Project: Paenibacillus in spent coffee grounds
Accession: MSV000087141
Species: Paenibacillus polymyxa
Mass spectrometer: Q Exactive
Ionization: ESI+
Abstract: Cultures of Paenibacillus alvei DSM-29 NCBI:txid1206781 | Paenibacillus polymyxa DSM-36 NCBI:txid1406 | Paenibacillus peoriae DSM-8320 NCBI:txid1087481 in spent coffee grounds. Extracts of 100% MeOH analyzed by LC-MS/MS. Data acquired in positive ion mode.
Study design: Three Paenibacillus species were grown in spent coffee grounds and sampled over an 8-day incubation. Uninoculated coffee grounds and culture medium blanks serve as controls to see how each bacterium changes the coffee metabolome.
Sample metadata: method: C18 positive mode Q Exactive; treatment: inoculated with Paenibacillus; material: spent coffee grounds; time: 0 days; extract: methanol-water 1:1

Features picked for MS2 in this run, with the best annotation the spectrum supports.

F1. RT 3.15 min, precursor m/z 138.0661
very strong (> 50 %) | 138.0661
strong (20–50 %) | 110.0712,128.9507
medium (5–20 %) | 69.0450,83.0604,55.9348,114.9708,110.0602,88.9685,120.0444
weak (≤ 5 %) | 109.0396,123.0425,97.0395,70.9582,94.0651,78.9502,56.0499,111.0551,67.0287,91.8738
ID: Ion formula C6H8N3O+; adduct and structure open. Confidence 1.00.
Assigned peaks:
56.0499: C3H6N+ (loss of C3H2N2O)
69.0450: C3H5N2+ (loss of C3H3NO)
83.0604: C4H7N2+ (loss of C2HNO)
97.0395: C4H5N2O+ (loss of C2H3N)
109.0396: C5H5N2O+ (loss of CH3N)
110.0712: C5H8N3+ (loss of CO)
111.0551: C5H7N2O+ (loss of HCN)
138.0661: C6H8N3O+ (precursor)

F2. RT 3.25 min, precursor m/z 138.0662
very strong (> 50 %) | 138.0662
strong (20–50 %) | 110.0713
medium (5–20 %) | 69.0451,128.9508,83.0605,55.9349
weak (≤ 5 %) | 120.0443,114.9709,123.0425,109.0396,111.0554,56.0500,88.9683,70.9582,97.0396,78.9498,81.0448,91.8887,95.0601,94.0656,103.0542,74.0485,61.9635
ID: Ion formula C6H8N3O+; adduct and structure open. Confidence 1.00.
Assigned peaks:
56.0500: C3H6N+ (loss of C3H2N2O)
69.0451: C3H5N2+ (loss of C3H3NO)
83.0605: C4H7N2+ (loss of C2HNO)
97.0396: C4H5N2O+ (loss of C2H3N)
109.0396: C5H5N2O+ (loss of CH3N)
110.0713: C5H8N3+ (loss of CO)
111.0554: C5H7N2O+ (loss of HCN)
138.0662: C6H8N3O+ (precursor)

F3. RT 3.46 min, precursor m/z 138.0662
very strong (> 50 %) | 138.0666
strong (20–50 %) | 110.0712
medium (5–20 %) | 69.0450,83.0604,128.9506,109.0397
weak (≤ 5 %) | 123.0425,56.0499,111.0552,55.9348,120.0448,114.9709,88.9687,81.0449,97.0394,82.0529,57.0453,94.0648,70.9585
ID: Ion formula C6H8N3O+; adduct and structure open. Confidence 1.00.
Assigned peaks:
56.0499: C3H6N+ (loss of C3H2N2O)
69.0450: C3H5N2+ (loss of C3H3NO)
83.0604: C4H7N2+ (loss of C2HNO)
109.0397: C5H5N2O+ (loss of CH3N)
110.0712: C5H8N3+ (loss of CO)
111.0552: C5H7N2O+ (loss of HCN)
123.0425: C5H5N3O+•
138.0666: C6H8N3O+ (precursor)

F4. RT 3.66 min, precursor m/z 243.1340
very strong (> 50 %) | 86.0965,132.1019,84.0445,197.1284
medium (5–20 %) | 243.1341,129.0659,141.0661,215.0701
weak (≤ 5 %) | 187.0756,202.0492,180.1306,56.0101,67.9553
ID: Likely formula C11H18N2O4 ([M+H]+, ion C11H19N2O4+). Likely class: Carboxylic acids and derivatives. Confidence 0.82.
Assigned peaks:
84.0445: C4H6NO+
86.0965: C5H12N+
129.0659: C5H9N2O2+
132.1019: C6H14NO2+
141.0661: C6H9N2O2+
197.1284: C10H17N2O2+ (loss of CH2O2)
243.1341: C11H19N2O4+ (precursor)
Possible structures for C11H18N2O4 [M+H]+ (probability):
7% 3-(5-butan-2-yl-3,6-dioxopiperazin-2-yl)propanoic acid, CCC(C)C1NC(=O)C(CCC(=O)O)NC1=O
6% PyroglutamylIsoleucine, CCC(C)C(NC(=O)C1CCC(=O)N1)C(=O)O
5% Pyroglutamylleucine, CC(C)CC(NC(=O)C1CCC(=O)N1)C(=O)O
82% something else

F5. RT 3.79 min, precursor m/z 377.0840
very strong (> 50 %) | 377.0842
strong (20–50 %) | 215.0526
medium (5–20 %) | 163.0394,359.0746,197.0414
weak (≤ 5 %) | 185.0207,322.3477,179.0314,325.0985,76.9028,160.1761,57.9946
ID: Neutral formula C16H18O9 ([M+Na]+); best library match Chlorogenic Acid, SMILES c1(O)cc(C=CC(=O)OC2CC(O)(C(=O)O)CC(O)C2O)ccc1O. Belongs to Organooxygen compounds.
Assigned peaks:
163.0394: C9H7O3+ caffeoyl acylium
185.0207: C9H6NaO3+
197.0414: C7H10NaO5+
215.0526: C7H12NaO6+
359.0746: C16H16NaO8+ (loss of H2O)
377.0842: C16H18NaO9+ (precursor)

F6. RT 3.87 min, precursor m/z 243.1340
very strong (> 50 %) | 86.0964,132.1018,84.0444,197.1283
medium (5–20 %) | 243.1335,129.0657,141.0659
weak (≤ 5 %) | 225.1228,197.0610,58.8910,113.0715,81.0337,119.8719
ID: Likely formula C11H18N2O4 ([M+H]+, ion C11H19N2O4+). Likely class: Carboxylic acids and derivatives. Confidence 0.83.
Assigned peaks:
84.0444: C4H6NO+
86.0964: C5H12N+
129.0657: C5H9N2O2+
132.1018: C6H14NO2+
141.0659: C6H9N2O2+
197.1283: C10H17N2O2+ (loss of CH2O2)
225.1228: C11H17N2O3+ (loss of H2O)
243.1335: C11H19N2O4+ (precursor)
Possible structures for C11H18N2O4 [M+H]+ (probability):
7% 3-(5-butan-2-yl-3,6-dioxopiperazin-2-yl)propanoic acid, CCC(C)C1NC(=O)C(CCC(=O)O)NC1=O
6% PyroglutamylIsoleucine, CCC(C)C(NC(=O)C1CCC(=O)N1)C(=O)O
5% Pyroglutamylleucine, CC(C)CC(NC(=O)C1CCC(=O)N1)C(=O)O
82% something else

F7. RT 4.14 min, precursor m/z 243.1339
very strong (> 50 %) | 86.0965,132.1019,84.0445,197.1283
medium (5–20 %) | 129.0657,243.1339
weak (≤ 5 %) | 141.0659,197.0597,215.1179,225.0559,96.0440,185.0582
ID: Likely formula C11H18N2O4 ([M+H]+, ion C11H19N2O4+). Likely class: Carboxylic acids and derivatives. Confidence 0.82.
Assigned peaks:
84.0445: C4H6NO+
86.0965: C5H12N+
129.0657: C5H9N2O2+
132.1019: C6H14NO2+
141.0659: C6H9N2O2+
197.1283: C10H17N2O2+ (loss of CH2O2)
243.1339: C11H19N2O4+ (precursor)
Possible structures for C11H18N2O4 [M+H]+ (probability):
7% 3-(5-butan-2-yl-3,6-dioxopiperazin-2-yl)propanoic acid, CCC(C)C1NC(=O)C(CCC(=O)O)NC1=O
6% PyroglutamylIsoleucine, CCC(C)C(NC(=O)C1CCC(=O)N1)C(=O)O
5% Pyroglutamylleucine, CC(C)CC(NC(=O)C1CCC(=O)N1)C(=O)O
82% something else

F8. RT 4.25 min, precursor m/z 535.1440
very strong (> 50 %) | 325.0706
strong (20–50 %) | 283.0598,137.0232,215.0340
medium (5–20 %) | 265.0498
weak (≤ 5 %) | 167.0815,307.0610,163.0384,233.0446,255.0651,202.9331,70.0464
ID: Ion formula probably C25H27O13+. Confidence 0.73.
Assigned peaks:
137.0232: C7H5O3+
163.0384: C9H7O3+
215.0340: C12H7O4+
265.0498: C16H9O4+
283.0598: C16H11O5+
307.0610: C18H11O5+
325.0706: C18H13O6+
